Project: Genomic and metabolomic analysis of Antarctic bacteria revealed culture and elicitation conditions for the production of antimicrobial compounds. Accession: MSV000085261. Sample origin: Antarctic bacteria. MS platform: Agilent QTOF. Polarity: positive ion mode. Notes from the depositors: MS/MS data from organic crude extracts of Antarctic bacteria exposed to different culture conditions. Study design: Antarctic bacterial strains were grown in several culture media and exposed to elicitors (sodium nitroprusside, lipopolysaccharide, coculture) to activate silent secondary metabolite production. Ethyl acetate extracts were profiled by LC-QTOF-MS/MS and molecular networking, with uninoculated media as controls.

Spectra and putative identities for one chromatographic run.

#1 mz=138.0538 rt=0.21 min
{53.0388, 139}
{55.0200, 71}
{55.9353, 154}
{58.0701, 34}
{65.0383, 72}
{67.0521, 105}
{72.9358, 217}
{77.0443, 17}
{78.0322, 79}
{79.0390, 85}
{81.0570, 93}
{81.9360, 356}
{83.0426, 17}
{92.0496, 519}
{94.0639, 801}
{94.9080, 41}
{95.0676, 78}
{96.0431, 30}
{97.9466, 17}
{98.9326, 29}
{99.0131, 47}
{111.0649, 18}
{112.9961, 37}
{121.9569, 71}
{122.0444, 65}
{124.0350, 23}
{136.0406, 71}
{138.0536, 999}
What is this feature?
Composition C7H8NO2+; not identified further. Likely class: Pyridines and derivatives.
Annotated peaks: 53.0388 = C4H5+ | 65.0383 = C5H5+ | 78.0322 = C5H4N+ | 92.0496 = C6H6N+ | 94.0639 = C6H8N+ | 138.0536 = precursor

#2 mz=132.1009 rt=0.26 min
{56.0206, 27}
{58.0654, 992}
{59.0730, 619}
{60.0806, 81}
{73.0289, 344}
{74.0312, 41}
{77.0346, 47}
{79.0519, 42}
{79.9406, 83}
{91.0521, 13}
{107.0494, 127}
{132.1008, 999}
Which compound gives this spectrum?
Ion C6H14NO2+, likely [M+H]+ of C6H13NO2; structure open.
Annotated peaks: 58.0654 = C3H8N+ | 60.0806 = C3H10N+ | 73.0289 = C3H5O2+ | 132.1008 = precursor
Chance of each structure for C6H13NO2 [M+H]+: Beta-alanine betaine, C[N+](C)(C)CCC(=O)[O-]: 0.56 | none of these: 0.44

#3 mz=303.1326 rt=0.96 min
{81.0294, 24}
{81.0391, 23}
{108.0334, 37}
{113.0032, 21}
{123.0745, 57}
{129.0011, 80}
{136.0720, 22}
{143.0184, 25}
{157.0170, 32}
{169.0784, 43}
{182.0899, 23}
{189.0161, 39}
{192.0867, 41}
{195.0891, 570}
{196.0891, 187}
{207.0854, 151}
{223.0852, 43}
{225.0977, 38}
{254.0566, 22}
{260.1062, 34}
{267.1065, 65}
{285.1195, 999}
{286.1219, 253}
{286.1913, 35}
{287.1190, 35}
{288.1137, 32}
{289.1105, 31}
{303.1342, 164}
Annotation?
Unknown.

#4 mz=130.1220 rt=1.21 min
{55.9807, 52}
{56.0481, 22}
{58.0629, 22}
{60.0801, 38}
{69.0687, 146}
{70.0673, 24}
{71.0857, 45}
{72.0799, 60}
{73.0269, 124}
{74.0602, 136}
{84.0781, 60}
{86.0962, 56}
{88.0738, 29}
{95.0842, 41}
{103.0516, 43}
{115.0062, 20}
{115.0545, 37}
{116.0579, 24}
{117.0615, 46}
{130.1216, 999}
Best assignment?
Ion C7H16NO+, likely [M+H]+ of C7H15NO; structure open.
Annotated peaks: 56.0481 = C3H6N+ | 60.0801 = C3H10N+ | 69.0687 = C5H9+ | 71.0857 = C5H11+ | 72.0799 = C4H10N+ | 74.0602 = C3H8NO+ | 86.0962 = C5H12N+ | 88.0738 = C4H10NO+ | 95.0842 = C7H11+ | 130.1216 = precursor
Chance of each structure for C7H15NO [M+H]+: OCCN1CCCCC1: 0.38 | 2-propan-2-ylmorpholine, CC(C)C1CNCCO1: 0.03 | none of these: 0.59

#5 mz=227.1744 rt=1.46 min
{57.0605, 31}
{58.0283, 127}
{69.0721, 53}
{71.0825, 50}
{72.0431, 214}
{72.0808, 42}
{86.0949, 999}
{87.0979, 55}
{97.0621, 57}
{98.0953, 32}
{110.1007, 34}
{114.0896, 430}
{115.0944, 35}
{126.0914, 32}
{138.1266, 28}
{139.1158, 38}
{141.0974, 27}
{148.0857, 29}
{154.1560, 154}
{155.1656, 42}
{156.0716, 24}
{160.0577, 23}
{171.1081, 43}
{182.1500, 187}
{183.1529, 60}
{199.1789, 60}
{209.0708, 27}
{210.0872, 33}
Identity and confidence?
Ion C12H23N2O2+, likely [M+H]+ of C12H22N2O2; structure open. Likely class: Carboxylic acids and derivatives.
Annotated peaks: 58.0283 = C2H4NO+ | 72.0431 = C3H6NO+ | 72.0808 = C4H10N+ | 86.0949 = C5H12N+ | 114.0896 = C6H12NO+ | 199.1789 = C11H23N2O+
Chance of each structure for C12H22N2O2 [M+H]+: Cyclo(L-leucyl-leucyl), CC(C)CC1NC(=O)C(CC(C)C)NC1=O: 0.51 | Cyclo-(Leu-Ile), CCC(C)C1N=C(O)C(CC(C)C)N=C1O: 0.04 | none of these: 0.45

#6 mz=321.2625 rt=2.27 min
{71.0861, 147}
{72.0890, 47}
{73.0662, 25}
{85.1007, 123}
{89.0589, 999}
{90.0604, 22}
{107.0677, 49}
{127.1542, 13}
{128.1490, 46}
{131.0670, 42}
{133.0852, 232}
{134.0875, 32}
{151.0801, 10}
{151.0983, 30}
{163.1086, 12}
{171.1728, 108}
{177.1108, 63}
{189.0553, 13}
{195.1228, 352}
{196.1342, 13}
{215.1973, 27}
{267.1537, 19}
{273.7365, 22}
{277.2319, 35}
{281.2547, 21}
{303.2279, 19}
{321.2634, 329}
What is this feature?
Ion C17H37O5+, likely [M+H]+ of C17H36O5; structure open. Likely class: Organooxygen compounds.
Annotated peaks: 71.0861 = C5H11+ | 85.1007 = C6H13+ | 171.1728 = C11H23O+ | 195.1228 = C8H19O5+ | 321.2634 = precursor
Chance of each structure for C17H36O5 [M+H]+: 2-[2-[2-(2-nonoxyethoxy)ethoxy]ethoxy]ethanol, CCCCCCCCCOCCOCCOCCOCCO: 0.49 | 2-[2-[2-[2-(7-methyloctoxy)ethoxy]ethoxy]ethoxy]ethanol, CC(C)CCCCCCOCCOCCOCCOCCO: 0.04 | 2-[2-[2-[2-(2-methyloctoxy)ethoxy]ethoxy]ethoxy]ethanol, CCCCCCC(C)COCCOCCOCCOCCO: 0.04 | 2-[2-[2-[2-(3-methyloctoxy)ethoxy]ethoxy]ethoxy]ethanol, CCCCCC(C)CCOCCOCCOCCOCCO: 0.04 | 2-[2-[2-[2-(6-methyloctoxy)ethoxy]ethoxy]ethoxy]ethanol, CCC(C)CCCCCOCCOCCOCCOCCO: 0.03 | none of these: 0.36

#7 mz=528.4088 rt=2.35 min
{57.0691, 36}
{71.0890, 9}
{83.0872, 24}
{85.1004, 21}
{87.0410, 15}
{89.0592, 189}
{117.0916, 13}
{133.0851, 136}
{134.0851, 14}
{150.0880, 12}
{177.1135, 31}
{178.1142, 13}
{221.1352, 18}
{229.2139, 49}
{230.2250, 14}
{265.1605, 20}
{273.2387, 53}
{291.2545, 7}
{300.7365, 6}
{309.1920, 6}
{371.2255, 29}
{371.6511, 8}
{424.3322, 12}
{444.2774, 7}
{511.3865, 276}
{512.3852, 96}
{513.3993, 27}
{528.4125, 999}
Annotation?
Ion C26H58NO9+, likely [M+NH4]+ of C26H54O9; structure open. Likely class: Organooxygen compounds.
Annotated peaks: 57.0691 = C4H9+ | 85.1004 = C6H13+ | 89.0592 = C4H9O2+ | 117.0916 = C6H13O2+ | 133.0851 = C6H13O3+ | 229.2139 = C14H29O2+ | 273.2387 = C16H33O3+ | 371.2255 = C16H35O9+ | 511.3865 = C26H55O9+ | 528.4125 = precursor
Chance of each structure for C26H54O9 [M+NH4]+: CCCCCCCCCCOCCOCCOCCOCCOCCOCCOCCOCCO: 0.49 | CC(C)CCCCCCCOCCOCCOCCOCCOCCOCCOCCOCCO: 0.05 | none of these: 0.46

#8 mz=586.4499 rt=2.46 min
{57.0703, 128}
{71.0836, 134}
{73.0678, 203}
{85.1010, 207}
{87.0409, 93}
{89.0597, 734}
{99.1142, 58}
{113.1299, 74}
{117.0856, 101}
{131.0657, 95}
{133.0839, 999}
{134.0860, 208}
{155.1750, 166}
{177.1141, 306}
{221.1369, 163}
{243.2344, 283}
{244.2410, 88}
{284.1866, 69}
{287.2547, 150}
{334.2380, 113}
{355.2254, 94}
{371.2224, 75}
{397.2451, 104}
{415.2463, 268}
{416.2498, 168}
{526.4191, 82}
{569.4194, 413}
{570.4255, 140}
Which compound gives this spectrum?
Composition C29H64NO10+; not identified further. Likely class: Organooxygen compounds.
Annotated peaks: 57.0703 = C4H9+ | 71.0836 = C5H11+ | 85.1010 = C6H13+ | 89.0597 = C4H9O2+ | 133.0839 = C6H13O3+ | 221.1369 = C10H21O5+ | 284.1866 = C15H26NO4+ | 287.2547 = C17H35O3+ | 416.2498 = C17H38NO10+ | 569.4194 = C29H61O10+

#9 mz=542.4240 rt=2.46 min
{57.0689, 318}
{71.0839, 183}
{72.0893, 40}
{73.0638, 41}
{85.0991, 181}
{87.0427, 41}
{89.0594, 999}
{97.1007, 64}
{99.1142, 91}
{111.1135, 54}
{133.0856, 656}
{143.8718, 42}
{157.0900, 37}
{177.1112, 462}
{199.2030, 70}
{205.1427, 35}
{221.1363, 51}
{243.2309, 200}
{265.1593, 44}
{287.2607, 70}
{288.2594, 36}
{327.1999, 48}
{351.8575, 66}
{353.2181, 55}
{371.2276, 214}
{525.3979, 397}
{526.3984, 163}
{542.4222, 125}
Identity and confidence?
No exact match. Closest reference: Polidocanol, CCCCCCCCCCCCOCCOCCOCCOCCOCCOCCOCCOCCOCCO ([M+NH4]+ 600.4681), shifted by -58.0419 (-C3H6O). Formula C27H56O9, [M+NH4]+. Treat the relationship as a lead only.
Annotated peaks: 57.0689 = C4H9+ | 71.0839 = C5H11+ | 73.0638 = C4H9O+ | 87.0427 = C4H7O2+ | 89.0594 = C4H9O2+ | 97.1007 = C7H13+ | 133.0856 = C6H13O3+ | 177.1112 = C8H17O4+ | 199.2030 = C13H27O+ | 221.1363 = C10H21O5+ | 243.2309 = C15H31O2+ | 327.1999 = C14H31O8+ | 371.2276 = C16H35O9+ | 525.3979 = C27H57O9+ | 542.4222 = precursor

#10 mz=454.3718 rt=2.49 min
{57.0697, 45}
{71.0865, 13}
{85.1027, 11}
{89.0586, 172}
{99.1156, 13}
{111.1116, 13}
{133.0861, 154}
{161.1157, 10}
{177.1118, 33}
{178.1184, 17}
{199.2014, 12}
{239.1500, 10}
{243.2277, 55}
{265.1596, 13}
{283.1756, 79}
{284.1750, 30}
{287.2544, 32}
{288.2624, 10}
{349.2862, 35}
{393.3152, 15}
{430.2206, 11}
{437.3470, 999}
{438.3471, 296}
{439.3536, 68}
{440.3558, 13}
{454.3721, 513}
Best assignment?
Ion C23H52NO7+, likely [M+NH4]+ of C23H48O7; structure open. Likely class: Organooxygen compounds.
Annotated peaks: 57.0697 = C4H9+ | 89.0586 = C4H9O2+ | 133.0861 = C6H13O3+ | 283.1756 = C12H27O7+ | 437.3470 = C23H49O7+ | 454.3721 = precursor
Chance of each structure for C23H48O7 [M+NH4]+: CCCCCCCCCCCOCCOCCOCCOCCOCCOCCO: 0.50 | none of these: 0.50

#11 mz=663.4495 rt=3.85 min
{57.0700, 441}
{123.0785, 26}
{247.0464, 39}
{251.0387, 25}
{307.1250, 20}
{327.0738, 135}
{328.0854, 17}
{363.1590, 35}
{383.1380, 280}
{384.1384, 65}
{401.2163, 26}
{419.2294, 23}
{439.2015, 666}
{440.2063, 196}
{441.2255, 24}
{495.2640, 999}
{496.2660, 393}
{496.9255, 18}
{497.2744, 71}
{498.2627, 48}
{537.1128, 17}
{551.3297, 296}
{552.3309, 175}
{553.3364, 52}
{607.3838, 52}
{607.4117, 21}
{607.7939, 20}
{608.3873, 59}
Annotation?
Level 3: C42H63O4P | [M+H]+ | Tris(2,4-di-tert-butylphenyl)phosphate or isomer | CC(C)(C)c1ccc(OP(=O)(Oc2ccc(C(C)(C)C)cc2C(C)(C)C)Oc2ccc(C(C)(C)C)cc2C(C)(C)C)c(C(C)(C)C)c1. (Organic acids and derivatives > Organic phosphoric acids and derivatives).
Annotated peaks: 327.0738 = C18H16O4P+ | 383.1380 = C22H24O4P+ | 439.2015 = C26H32O4P+ | 495.2640 = C30H40O4P+ | 551.3297 = C34H48O4P+
